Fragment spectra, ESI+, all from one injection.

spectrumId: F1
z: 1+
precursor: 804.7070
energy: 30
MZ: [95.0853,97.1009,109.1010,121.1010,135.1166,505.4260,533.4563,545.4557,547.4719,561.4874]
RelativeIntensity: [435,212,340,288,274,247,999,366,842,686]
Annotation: Level 3: TG 47:3 | C50H90O6 | [M+NH4]+. Sum composition; the individual chains are not resolved. Retention time: 20.3 min.

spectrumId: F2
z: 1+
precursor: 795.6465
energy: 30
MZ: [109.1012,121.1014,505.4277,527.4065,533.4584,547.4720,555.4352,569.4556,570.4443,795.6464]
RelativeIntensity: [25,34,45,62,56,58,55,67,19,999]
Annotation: C49H88NaO6+; most likely C49H88O6 as [M+Na]+. No structure assigned. Estimated probability 0.98. Retention time: 20.3 min.

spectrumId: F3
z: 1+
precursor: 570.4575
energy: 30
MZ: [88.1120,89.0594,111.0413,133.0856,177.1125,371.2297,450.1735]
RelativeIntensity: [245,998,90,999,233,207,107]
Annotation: Ion formula C29H64NO9+; adduct and structure open. Class: Organooxygen compounds. Estimated probability 0.97. Retention time: 20.3 min.

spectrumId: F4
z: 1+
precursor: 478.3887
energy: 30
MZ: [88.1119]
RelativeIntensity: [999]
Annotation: Ion formula C29H52NO4+; adduct and structure open. Class: Steroids and steroid derivatives. Estimated probability 0.91. Retention time: 20.3 min.

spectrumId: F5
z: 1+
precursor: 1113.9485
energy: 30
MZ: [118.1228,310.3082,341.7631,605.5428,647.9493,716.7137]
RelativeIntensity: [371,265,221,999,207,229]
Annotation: Unassigned. Retention time: 20.2 min.

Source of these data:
Species: Caenorhabditis elegans
MS platform: Thermo Orbitrap ID-X Tribrid
Material: whole worms (day 1 adults)
Medium: NGM plates with OP50, 51 mM NaCl
Genotype: osm-8(dr170) mutant
Method: positive mode lipidomics, C18
Time: day 1 adult
Run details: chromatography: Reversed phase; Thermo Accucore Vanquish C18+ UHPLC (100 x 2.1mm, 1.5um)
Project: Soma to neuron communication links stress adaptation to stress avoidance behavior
